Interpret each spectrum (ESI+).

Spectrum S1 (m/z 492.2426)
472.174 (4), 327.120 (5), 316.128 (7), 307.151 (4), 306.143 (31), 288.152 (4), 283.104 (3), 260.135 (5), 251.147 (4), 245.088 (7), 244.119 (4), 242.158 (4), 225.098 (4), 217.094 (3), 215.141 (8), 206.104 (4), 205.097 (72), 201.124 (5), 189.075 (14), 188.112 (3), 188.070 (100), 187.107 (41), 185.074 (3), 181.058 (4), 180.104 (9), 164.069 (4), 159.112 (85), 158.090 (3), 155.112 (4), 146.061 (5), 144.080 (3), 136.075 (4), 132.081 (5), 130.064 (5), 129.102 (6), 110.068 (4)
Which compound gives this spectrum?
C23H34N5O7+; most likely C23H33N5O7 as [M+H]+. No structure assigned. Observed at 3.5 min.
Structure candidates for C23H33N5O7 [M+H]+, most likely first: CC(C)C(NC(=O)C(N)CO)C(=O)NC(C(=O)NC(Cc1c[nH]c2ccccc12)C(=O)O)C(C)O (in silico): 0.21; not listed: 0.79
Fragment ions: 129.102 = C6H13N2O+; 130.064 = C9H8N+; 132.081 = C9H10N+; 159.112 = C7H15N2O2+; 187.107 = C8H15N2O3+; 188.070 = C11H10NO2+; 201.124 = C9H17N2O3+; 205.097 = C11H13N2O2+; 245.088 = C8H13N4O5+; 260.135 = C9H18N5O4+; 316.128 = C16H18N3O4+

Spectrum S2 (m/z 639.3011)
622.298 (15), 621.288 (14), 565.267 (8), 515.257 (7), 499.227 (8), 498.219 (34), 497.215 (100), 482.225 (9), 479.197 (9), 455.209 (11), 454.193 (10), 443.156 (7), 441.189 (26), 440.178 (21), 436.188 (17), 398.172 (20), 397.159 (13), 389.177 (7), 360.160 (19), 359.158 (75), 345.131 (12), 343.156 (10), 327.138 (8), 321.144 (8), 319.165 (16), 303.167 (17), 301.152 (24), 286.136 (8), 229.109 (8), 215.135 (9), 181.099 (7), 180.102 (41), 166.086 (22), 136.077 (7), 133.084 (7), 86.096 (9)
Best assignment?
C33H43N4O9+; most likely C33H42N4O9 as [M+H]+. No structure assigned. Observed at 4.2 min.
Fragment ions: 86.096 = C5H12N+; 136.077 = C8H10NO+; 166.086 = C9H12NO2+; 180.102 = C10H14NO2+; 181.099 = C14H13+; 319.165 = C17H23N2O4+; 321.144 = C16H21N2O5+; 397.159 = C18H25N2O8+; 436.188 = C24H26N3O5+; 440.178 = C23H26N3O6+; 443.156 = C21H23N4O7+; 482.225 = C26H32N3O6+; 497.215 = C28H33O8+; 499.227 = C28H35O8+; 515.257 = C31H35N2O5+; 565.267 = C30H37N4O7+ (C3H6O2 lost); 621.288 = C33H41N4O8+ (H2O lost)

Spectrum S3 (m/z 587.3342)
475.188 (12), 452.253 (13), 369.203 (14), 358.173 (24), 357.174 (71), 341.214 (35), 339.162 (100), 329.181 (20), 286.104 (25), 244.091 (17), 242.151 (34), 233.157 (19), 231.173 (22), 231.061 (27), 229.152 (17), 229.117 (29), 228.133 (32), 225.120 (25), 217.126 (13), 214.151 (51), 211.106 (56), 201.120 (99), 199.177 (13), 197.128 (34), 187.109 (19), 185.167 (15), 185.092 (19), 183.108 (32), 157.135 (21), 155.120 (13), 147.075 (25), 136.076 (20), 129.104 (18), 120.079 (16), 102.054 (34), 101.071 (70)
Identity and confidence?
C26H47N6O9+; most likely C26H46N6O9 as [M+H]+. No structure assigned. Observed at 3.5 min.
Fragment ions: 101.071 = C4H9N2O+; 136.076 = C8H10NO+; 183.108 = C4H15N4O4+; 185.092 = C8H13N2O3+; 187.109 = C8H15N2O3+; 197.128 = C10H17N2O2+; 211.106 = C10H15N2O3+; 225.120 = C6H17N4O5+; 228.133 = C10H18N3O3+; 229.117 = C10H17N2O4+; 231.173 = C16H23O+; 244.091 = C9H14N3O5+; 358.173 = C14H24N5O6+

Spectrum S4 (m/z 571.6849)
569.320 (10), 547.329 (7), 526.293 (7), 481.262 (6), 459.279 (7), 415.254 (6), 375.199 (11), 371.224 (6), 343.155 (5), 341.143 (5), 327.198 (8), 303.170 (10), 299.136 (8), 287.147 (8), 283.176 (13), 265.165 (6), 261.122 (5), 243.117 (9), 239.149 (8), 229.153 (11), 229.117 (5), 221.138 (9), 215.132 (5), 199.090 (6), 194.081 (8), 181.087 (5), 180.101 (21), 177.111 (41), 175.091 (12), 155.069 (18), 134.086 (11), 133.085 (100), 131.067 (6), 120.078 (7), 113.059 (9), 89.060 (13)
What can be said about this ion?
Unknown. Observed at 4.2 min.

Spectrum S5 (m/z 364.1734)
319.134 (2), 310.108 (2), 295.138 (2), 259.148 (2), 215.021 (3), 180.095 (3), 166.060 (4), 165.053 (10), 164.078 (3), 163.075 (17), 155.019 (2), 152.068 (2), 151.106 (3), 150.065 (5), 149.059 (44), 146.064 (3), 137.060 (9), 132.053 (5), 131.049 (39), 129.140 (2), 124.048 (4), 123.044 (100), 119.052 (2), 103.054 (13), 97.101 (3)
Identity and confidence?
C19H26NO6+; most likely C19H22O6 as [M+NH4]+. No structure assigned. Observed at 3.9 min.
Structure candidates for C19H22O6 [M+NH4]+, most likely first: Hirsutanonol, O=C(CCc1ccc(O)c(O)c1)CC(O)CCc1ccc(O)c(O)c1: 0.42; 1,7-bis(3,4-dihydroxyphenyl)-6-hydroxyheptan-3-one, O=C(CCc1ccc(O)c(O)c1)CCC(O)Cc1ccc(O)c(O)c1: 0.28; not listed: 0.30
Fragment ions: 103.054 = C8H7+; 123.044 = C7H7O2+; 131.049 = C9H7O+; 137.060 = C8H9O2+; 149.059 = C9H9O2+; 163.075 = C10H11O2+; 165.053 = C9H9O3+

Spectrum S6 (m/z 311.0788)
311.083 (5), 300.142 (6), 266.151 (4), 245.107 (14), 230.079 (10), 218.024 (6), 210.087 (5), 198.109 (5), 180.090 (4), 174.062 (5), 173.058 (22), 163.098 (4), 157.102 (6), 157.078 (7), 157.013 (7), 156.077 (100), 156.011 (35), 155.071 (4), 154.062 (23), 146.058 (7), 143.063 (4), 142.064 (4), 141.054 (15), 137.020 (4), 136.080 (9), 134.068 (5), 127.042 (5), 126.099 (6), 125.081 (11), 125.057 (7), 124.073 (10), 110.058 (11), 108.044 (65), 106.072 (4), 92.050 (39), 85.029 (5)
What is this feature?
Level 3: C12H14N4O4S | [M+H]+ | Sulfadimethoxine or isomer | COc1cc(NS(=O)(=O)c2ccc(N)cc2)nc(OC)n1 Ambiguous: Sulfadoxine (COc1ncnc(NS(=O)(=O)c2ccc(N)cc2)c1OC) fits too. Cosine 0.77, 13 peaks. Observed at 4.3 min.
Fragment ions: 92.050 = C6H6N+; 108.044 = C6H6NO+; 125.057 = C2H9N2O4+; 141.054 = C7H9O3+; 155.071 = C8H11O3+; 156.011 = C6H6NO2S+; 156.077 = C6H10N3O2+; 218.024 = C6H8N3O4S+ (C6H7N lost); 311.083 = C12H15N4O4S+ precursor

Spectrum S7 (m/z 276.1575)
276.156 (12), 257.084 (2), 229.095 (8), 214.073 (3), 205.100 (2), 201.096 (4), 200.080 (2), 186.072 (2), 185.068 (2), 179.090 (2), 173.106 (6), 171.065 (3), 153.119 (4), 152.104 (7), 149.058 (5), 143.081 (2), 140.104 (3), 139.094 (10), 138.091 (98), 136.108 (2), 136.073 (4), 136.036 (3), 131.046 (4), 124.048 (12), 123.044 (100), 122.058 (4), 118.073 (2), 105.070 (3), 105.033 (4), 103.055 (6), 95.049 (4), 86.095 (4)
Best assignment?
C16H22NO3+; most likely C16H21NO3 as [M+H]+. No structure assigned. Observed at 4.5 min.
Structure candidates for C16H21NO3 [M+H]+, most likely first: O=C(C=CCCc1ccc(O)c(O)c1)N1CCCCC1 (in silico): 0.19; not listed: 0.81
Fragment ions: 103.055 = C8H7+; 105.033 = C7H5O+; 123.044 = C7H7O2+; 138.091 = C8H12NO+; 276.156 = C16H22NO3+ precursor

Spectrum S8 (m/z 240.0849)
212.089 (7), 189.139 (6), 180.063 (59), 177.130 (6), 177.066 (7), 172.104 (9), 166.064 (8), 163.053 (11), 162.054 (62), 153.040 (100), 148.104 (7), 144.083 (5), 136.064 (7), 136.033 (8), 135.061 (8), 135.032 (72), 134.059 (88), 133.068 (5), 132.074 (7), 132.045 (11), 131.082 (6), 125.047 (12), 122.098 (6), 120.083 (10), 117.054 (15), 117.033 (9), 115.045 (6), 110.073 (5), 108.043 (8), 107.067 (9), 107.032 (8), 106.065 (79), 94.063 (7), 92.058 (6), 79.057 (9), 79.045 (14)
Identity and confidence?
C11H14NO5+; most likely C11H13NO5 as [M+H]+. No structure assigned. Observed at 3.5 min.
Fragment ions: 106.065 = C7H8N+; 107.032 = C3H7O4+; 108.043 = C6H6NO+; 117.033 = C8H5O+; 117.054 = C5H9O3+; 122.098 = C8H12N+; 132.045 = C8H6NO+; 134.059 = C8H8NO+; 162.054 = C9H8NO2+ (C2H6O3 lost); 180.063 = C9H10NO3+ (C2H4O2 lost); 212.089 = C10H14NO4+ (CO lost)

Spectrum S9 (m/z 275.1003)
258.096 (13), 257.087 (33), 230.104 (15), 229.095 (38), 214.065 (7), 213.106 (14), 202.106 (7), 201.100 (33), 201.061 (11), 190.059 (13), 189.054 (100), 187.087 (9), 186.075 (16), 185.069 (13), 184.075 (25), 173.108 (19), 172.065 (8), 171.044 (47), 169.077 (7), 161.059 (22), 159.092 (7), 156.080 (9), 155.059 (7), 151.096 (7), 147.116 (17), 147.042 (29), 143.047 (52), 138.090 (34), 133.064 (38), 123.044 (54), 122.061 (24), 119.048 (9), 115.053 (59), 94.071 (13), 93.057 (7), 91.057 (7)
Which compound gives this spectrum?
Tentative composition C14H15N2O4+. Observed at 4.6 min.
Fragment ions: 115.053 = C9H7+; 119.048 = C8H7O+; 122.061 = C7H8NO+; 123.044 = C7H7O2+; 133.064 = C9H9O+; 138.090 = C8H12NO+; 147.042 = C9H7O2+; 147.116 = C11H15+; 155.059 = C10H7N2+; 156.080 = C11H10N+; 159.092 = C10H11N2+; 161.059 = C10H9O2+; 171.044 = C11H7O2+; 173.108 = C11H13N2+; 184.075 = C12H10NO+ (C2H5NO3 lost); 185.069 = C11H9N2O+ (C3H6O3 lost); 186.075 = C8H12NO4+ (C6H3N lost); 187.087 = C11H11N2O+ (C3H4O3 lost); 189.054 = C11H9O3+ (C3H6N2O lost); 229.095 = C13H13N2O2+ (CH2O2 lost)

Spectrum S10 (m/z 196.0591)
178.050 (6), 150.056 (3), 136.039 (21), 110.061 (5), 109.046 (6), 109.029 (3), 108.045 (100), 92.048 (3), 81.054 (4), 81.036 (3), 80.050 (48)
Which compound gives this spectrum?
Ion formula C9H10NO4+; adduct and structure open. Observed at 3.0 min.
Fragment ions: 80.050 = C5H6N+; 108.045 = C6H6NO+ (C3H4O3 lost); 136.039 = C7H6NO2+ (C2H4O2 lost); 178.050 = C9H8NO3+ (H2O lost)

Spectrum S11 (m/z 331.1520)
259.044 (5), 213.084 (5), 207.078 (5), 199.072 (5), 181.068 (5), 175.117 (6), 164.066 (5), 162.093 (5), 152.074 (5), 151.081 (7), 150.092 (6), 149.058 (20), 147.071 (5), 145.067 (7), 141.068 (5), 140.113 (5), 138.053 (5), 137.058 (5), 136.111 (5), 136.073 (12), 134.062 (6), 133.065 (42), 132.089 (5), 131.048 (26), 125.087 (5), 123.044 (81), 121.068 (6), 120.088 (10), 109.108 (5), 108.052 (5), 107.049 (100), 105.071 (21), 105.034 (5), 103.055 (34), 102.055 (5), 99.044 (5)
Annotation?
C19H23O5+; most likely C19H22O5 as [M+H]+. No structure assigned. Observed at 4.2 min.
Structure candidates for C19H22O5 [M+H]+, most likely first: O=C(CCc1ccc(O)cc1)CC(O)CCc1ccc(O)c(O)c1: 0.21; not listed: 0.79
Fragment ions: 99.044 = C5H7O2+; 103.055 = C8H7+; 105.034 = C7H5O+; 105.071 = C8H9+; 107.049 = C7H7O+; 123.044 = C7H7O2+; 131.048 = C9H7O+; 133.065 = C9H9O+; 141.068 = C11H9+; 149.058 = C9H9O2+

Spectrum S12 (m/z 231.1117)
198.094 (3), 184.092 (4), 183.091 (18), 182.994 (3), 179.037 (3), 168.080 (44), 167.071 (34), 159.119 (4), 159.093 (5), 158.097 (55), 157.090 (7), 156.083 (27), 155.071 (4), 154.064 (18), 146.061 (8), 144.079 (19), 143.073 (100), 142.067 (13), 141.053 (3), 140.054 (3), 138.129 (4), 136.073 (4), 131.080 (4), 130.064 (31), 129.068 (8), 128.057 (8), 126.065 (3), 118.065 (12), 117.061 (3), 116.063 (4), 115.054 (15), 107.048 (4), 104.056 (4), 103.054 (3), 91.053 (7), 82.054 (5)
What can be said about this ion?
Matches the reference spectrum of Tetrahydroharman-3-carboxylic acid. Formula C13H14N2O2, ion [M+H]+, structure CC1NC(C(=O)O)Cc2c1[nH]c1ccccc21. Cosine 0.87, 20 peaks. Observed at 3.2 min.
Fragment ions: 91.053 = C7H7+; 115.054 = C9H7+; 118.065 = C8H8N+; 130.064 = C9H8N+ indolylmethyl (quinolinium); 131.080 = C5H11N2O2+; 144.079 = C10H10N+ (C3H5NO2 lost); 146.061 = C9H8NO+ (C4H7NO lost); 154.064 = C11H8N+ (C2H7NO2 lost); 158.097 = C11H12N+ (C2H3NO2 lost); 168.080 = C12H10N+ (CH5NO2 lost)

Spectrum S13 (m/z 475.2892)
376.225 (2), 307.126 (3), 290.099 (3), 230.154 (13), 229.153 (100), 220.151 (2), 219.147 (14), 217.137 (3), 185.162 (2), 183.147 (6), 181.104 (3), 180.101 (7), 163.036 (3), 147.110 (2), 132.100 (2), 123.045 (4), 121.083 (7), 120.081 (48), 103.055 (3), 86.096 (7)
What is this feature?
C25H39N4O5+; most likely C25H38N4O5 as [M+H]+. No structure assigned. Observed at 3.9 min.
Structure candidates for C25H38N4O5 [M+H]+, most likely first: CCC(C)C(NC(=O)C1CCCN1C(=O)C(Cc1ccccc1)NC(=O)C(N)C(C)C)C(=O)O (in silico): 0.12; CC(C)CC(NC(=O)C1CCCN1C(=O)C(Cc1ccccc1)NC(=O)C(N)C(C)C)C(=O)O (in silico): 0.05; not listed: 0.83
Fragment ions: 86.096 = C5H12N+; 120.081 = C8H10N+; 180.101 = C10H14NO2+; 183.147 = C10H19N2O+; 219.147 = C13H19N2O+; 229.153 = C11H21N2O3+

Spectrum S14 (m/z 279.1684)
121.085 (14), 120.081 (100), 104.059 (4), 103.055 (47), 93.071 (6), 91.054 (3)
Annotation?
Ion formula C15H23N2O3+; adduct and structure open. Observed at 3.4 min.
Fragment ions: 93.071 = C7H9+; 103.055 = C8H7+; 120.081 = C8H10N+

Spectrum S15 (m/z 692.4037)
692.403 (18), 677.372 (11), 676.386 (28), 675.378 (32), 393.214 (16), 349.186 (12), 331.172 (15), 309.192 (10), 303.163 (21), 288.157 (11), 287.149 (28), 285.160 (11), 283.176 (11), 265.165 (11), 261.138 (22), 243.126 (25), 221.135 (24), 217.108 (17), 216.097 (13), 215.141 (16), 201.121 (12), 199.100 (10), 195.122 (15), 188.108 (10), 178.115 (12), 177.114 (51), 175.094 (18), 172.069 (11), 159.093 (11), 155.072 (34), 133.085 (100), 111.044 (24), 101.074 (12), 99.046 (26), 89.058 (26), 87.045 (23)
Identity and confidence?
Ion formula C30H62NO16+; adduct and structure open. Observed at 3.6 min.
Fragment ions: 87.045 = C4H7O2+; 89.058 = C4H9O2+; 111.044 = C6H7O2+; 133.085 = C6H13O3+; 188.108 = C12H14NO+; 195.122 = C8H19O5+; 215.141 = C15H19O+; 217.108 = C10H17O5+; 265.165 = C12H25O6+; 283.176 = C12H27O7+; 285.160 = C22H21+; 287.149 = C14H23O6+; 288.157 = C17H22NO3+; 309.192 = C14H29O7+; 349.186 = C16H29O8+; 675.378 = C30H59O16+ (NH3 lost); 692.403 = C30H62NO16+ precursor

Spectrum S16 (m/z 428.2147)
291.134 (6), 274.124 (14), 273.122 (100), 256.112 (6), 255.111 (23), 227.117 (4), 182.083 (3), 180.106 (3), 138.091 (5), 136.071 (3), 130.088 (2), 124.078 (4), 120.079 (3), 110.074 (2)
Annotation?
Ion formula C23H30N3O5+; adduct and structure open. Observed at 3.7 min.
Fragment ions: 138.091 = C8H12NO+; 227.117 = C14H15N2O+; 255.111 = C15H15N2O2+; 273.122 = C15H17N2O3+; 291.134 = C15H19N2O4+

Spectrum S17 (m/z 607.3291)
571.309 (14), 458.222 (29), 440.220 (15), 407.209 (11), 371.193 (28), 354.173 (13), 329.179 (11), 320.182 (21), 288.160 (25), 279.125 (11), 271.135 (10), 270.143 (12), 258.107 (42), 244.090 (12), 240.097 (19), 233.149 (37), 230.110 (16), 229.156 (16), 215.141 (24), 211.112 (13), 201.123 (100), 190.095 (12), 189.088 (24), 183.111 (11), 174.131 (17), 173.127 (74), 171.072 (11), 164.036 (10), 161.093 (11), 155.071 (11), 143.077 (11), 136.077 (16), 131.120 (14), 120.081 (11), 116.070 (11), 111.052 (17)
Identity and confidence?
C25H47N6O11+; most likely C25H46N6O11 as [M+H]+. No structure assigned. Observed at 3.3 min.
Fragment ions: 116.070 = C5H10NO2+; 120.081 = C8H10N+; 155.071 = C8H11O3+; 161.093 = C6H13N2O3+; 173.127 = C8H17N2O2+; 201.123 = C9H17N2O3+; 211.112 = C15H15O+; 229.156 = C11H21N2O3+; 240.097 = C10H14N3O4+; 258.107 = C10H16N3O5+; 270.143 = C12H20N3O4+; 271.135 = C6H19N6O6+; 279.125 = C16H15N4O+; 288.160 = C17H22NO3+; 440.220 = C17H34N3O10+; 458.222 = C19H32N5O8+; 571.309 = C25H43N6O9+ (2 H2O lost)

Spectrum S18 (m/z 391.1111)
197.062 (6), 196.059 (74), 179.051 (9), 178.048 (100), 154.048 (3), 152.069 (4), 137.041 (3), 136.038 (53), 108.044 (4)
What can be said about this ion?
Ion formula C18H19N2O8+; adduct and structure open. Observed at 3.0 min.
Fragment ions: 108.044 = C6H6NO+; 136.038 = C7H6NO2+; 178.048 = C9H8NO3+; 196.059 = C9H10NO4+

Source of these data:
Listed for the study as a whole: Homo sapiens, Bacteria
MS platform: Orbitrap Fusion
Preparation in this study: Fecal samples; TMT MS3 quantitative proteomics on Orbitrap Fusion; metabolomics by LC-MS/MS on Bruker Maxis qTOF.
Study: UC Severity Multiomics MSV000082094
Repository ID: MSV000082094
